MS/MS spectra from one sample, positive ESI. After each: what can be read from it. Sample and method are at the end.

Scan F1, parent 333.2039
150.0228 1
165.0004 1
195.0993 10 C9H16NaO3+
315.1940 26 C18H28NaO3+ (H2O lost)
333.2042 100 C18H30NaO4+ precursor
Which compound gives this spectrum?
The ion is C18H30NaO4+. Retention time: 739 s.

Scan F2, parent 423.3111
81.0702 12 C6H9+
93.0701 7 C7H9+
95.0857 10 C7H11+
107.0858 7 C8H11+
109.0650 11 C7H9O+
109.1014 6 C8H13+
119.0857 6 C9H11+
121.1016 6 C9H13+
123.0806 32 C8H11O+
133.1014 6 C10H13+
135.0807 5 C9H11O+
147.1172 4 C11H15+
159.1171 4 C12H15+
179.1434 61 C12H19O+
303.2682 5 C21H35O+
331.2635 45 C22H35O2+ (C3H8O3 lost)
349.2744 11 C22H37O3+ (C3H6O2 lost)
423.3114 100 C25H43O5+ precursor
Annotation?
The ion is C25H43O5+. Retention time: 742 s.

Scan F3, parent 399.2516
83.0858 33 C6H11+
98.9844 26 H4O4P+
101.0963 39 C6H13O+ from *CCOCCCC
125.0003 6 C2H6O4P+
143.0108 18 C2H8O5P+
199.0734 100 C6H16O5P+
243.1001 3 C8H20O6P+
296.2965 3
299.1617 41 C12H28O6P+ from *OP(=O)(OCCOCCCC)OCCOCCCC
399.2515 7 C18H40O7P+ precursor
What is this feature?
Neutral formula C18H39O7P ([M+H]+); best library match Tri(butoxyethyl)phosphate, SMILES CCCCOCCOP(=O)(OCCOCCCC)OCCOCCCC. Belongs to Organic acids and derivatives > Organic phosphoric acids and derivatives. Retention time: 744 s.

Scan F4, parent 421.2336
95.0855 1 C7H11+
109.1011 1
121.1013 1
141.0892 1
146.9821 24 C2H5NaO4P+
203.0444 4 C6H13NaO4P+
221.0556 8 C6H15NaO5P+
321.1444 24 C12H27NaO6P+
421.2331 100 C18H39NaO7P+ precursor
What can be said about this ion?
Ion C18H39NaO7P+, likely [M+Na]+ of C18H39O7P; structure open. Likely class: Organic phosphoric acids and derivatives. Retention time: 744 s.
Chance of each structure for C18H39O7P [M+Na]+: Tri(butoxyethyl)phosphate, CCCCOCCOP(=O)(OCCOCCCC)OCCOCCCC, p=0.17; other, p=0.83

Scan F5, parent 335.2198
79.0546 25 C6H7+
81.0702 57 C6H9+
91.0545 14 C7H7+
93.0701 33 C7H9+
95.0857 49 C7H11+
105.0701 13 C8H9+
107.0857 22 C8H11+
109.1014 24 C8H13+
119.0858 13 C9H11+
121.1014 19 C9H13+
123.1172 9 C9H15+
131.0856 9 C10H11+
133.1014 11 C10H13+
135.1171 13 C10H15+
145.1016 6 C11H13+
149.1328 8 C11H17+
261.2214 7 C18H29O+ (H3NaO3 lost)
335.2197 100 C18H32NaO4+ precursor
What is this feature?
Ion C18H32NaO4+, likely [M+Na]+ of C18H32O4; structure open. Retention time: 745 s.

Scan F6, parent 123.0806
70.0130 3
72.9375 1
79.0182 17 C5H3O+ (C3H8 lost)
79.0546 2 C6H7+ (C2H4O lost)
80.0498 2
81.0338 1
81.0702 15 C6H9+ (C2H2O lost)
88.0234 11
90.9478 1
93.0700 1 C7H9+ (CH2O lost)
95.0493 3 C6H7O+ (C2H4 lost)
95.0857 7 C7H11+ (CO lost)
96.0445 1
100.0245 2
105.0702 1 C8H9+ (H2O lost)
108.0572 1
118.0350 1
123.0807 100 C8H11O+ precursor
Annotation?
Ion C8H11O+, likely [M+H]+ of C8H10O; structure open. Retention time: 745 s.
Chance of each structure for C8H10O [M+H]+: 4-Ethylphenol, CCc1ccc(O)cc1, p=0.13; 1-Phenylethanol, CC(O)c1ccccc1, p=0.05; 2-Methylbenzyl alcohol, Cc1ccccc1CO, p=0.04; 2,6-Xylenol, Cc1cccc(C)c1O, p=0.03; other, p=0.75

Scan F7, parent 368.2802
81.0702 6 C6H9+
91.0544 4
93.0701 6 C7H9+
95.0857 6 C7H11+
109.1014 13 C8H13+
119.0858 6 C9H11+
125.0963 5 C8H13O+
136.1123 3
137.0963 9 C9H13O+
154.1229 100 C9H16NO+
167.1071 5 C10H15O2+
186.1492 50 C10H20NO2+
196.1335 29 C11H18NO2+
228.1599 16 C12H22NO3+
277.2164 9 C18H29O2+ (C3H9NO2 lost)
294.2425 3
308.2581 8 C19H34NO2+ (C2H4O2 lost)
368.2806 17 C21H38NO4+ precursor
Annotation?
The ion is C21H38NO4+. Retention time: 747 s.

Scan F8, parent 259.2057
91.0545 24 C7H7+
105.0701 71 C8H9+
117.0701 22 C9H9+
119.0858 22 C9H11+
129.0702 17 C10H9+
131.0859 25 C10H11+
133.1014 23 C10H13+
143.0858 23 C11H11+
145.1015 20 C11H13+
147.1171 38 C11H15+
159.1173 23 C12H15+
161.1329 55 C12H17+ (C6H10O lost)
171.1172 20 C13H15+ (C5H12O lost)
173.1330 27 C13H17+ (C5H10O lost)
185.1329 20 C14H17+ (C4H10O lost)
199.1485 18 C15H19+ (C3H8O lost)
241.1957 44 C18H25+ (H2O lost)
259.2060 100 C18H27O+ precursor
Identity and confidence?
The ion is C18H27O+. Likely class: Fatty Acyls. Retention time: 748 s.

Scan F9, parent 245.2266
79.0546 15 C6H7+
81.0702 23 C6H9+
91.0544 20 C7H7+
93.0701 22 C7H9+
95.0857 28 C7H11+
105.0701 14 C8H9+
107.0858 17 C8H11+
109.1014 11 C8H13+
119.0858 19 C9H11+
121.1014 28 C9H13+
133.1014 28 C10H13+
135.1171 12 C10H15+
147.1171 22 C11H15+ (C7H14 lost)
149.1329 10 C11H17+ (C7H12 lost)
161.1328 34 C12H17+ (C6H12 lost)
163.1485 16 C12H19+ (C6H10 lost)
175.1485 20 C13H19+ (C5H10 lost)
245.2268 100 C18H29+ precursor
Annotation?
The ion is C18H29+. Retention time: 750 s.

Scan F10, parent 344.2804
79.0545 43 C6H7+
81.0702 100 C6H9+
83.0859 30 C6H11+
91.0544 32 C7H7+
93.0701 75 C7H9+
95.0494 30 C6H7O+
95.0857 65 C7H11+
105.0701 30 C8H9+
107.0857 44 C8H11+
109.1015 93 C8H13+
119.0858 42 C9H11+
121.1015 32 C9H13+
133.1014 29 C10H13+
139.1121 34 C9H15O+
155.1069 26 C9H15O2+
173.1179 94 C9H17O3+
193.1227 29
277.2165 82 C18H29O2+ (CH9NO2 lost)
What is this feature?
Ion C19H38NO4+, likely [M+NH4]+ of C19H34O4; structure open. Likely class: Fatty Acyls. Retention time: 750 s.

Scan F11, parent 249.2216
79.0545 18 C6H7+
81.0338 47 C5H5O+
81.0702 39 C6H9+
83.0494 14 C5H7O+
91.0543 11 C7H7+
93.0701 20 C7H9+
95.0493 34 C6H7O+
95.0857 21 C7H11+
105.0701 12 C8H9+
107.0856 16 C8H11+
109.0650 11 C7H9O+
109.1014 17 C8H13+
121.1014 12 C9H13+
123.1173 10 C9H15+
133.1013 14 C10H13+
151.1121 40 C10H15O+ (C7H14 lost)
231.2112 11 C17H27+ (H2O lost)
249.2216 100 C17H29O+ precursor
Which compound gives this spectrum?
The ion is C17H29O+. Retention time: 753 s.

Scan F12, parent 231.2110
79.0545 22 C6H7+
81.0702 24 C6H9+
91.0544 31 C7H7+
93.0701 37 C7H9+
95.0858 21 C7H11+
105.0701 26 C8H9+
107.0858 16 C8H11+
109.1014 11 C8H13+
119.0858 25 C9H11+
121.1014 20 C9H13+
133.1014 31 C10H13+ (C7H14 lost)
135.1171 17 C10H15+ (C7H12 lost)
147.1171 28 C11H15+ (C6H12 lost)
149.1329 20 C11H17+ (C6H10 lost)
161.1329 28 C12H17+ (C5H10 lost)
175.1487 15 C13H19+ (C4H8 lost)
189.1638 6 C14H21+ (C3H6 lost)
231.2112 100 C17H27+ precursor
What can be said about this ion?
The ion is C17H27+. Retention time: 753 s.

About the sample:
Organism or sample type: Solanum lycopersicum
MS platform: Q Exactive
Sample: method: Scherzo column, positive ESI, Q Exactive; extract: methanol-water (1:1); material: Core
Study: Tomato Endophyte Positive Mode
Keywords: Tomato, Endophyte
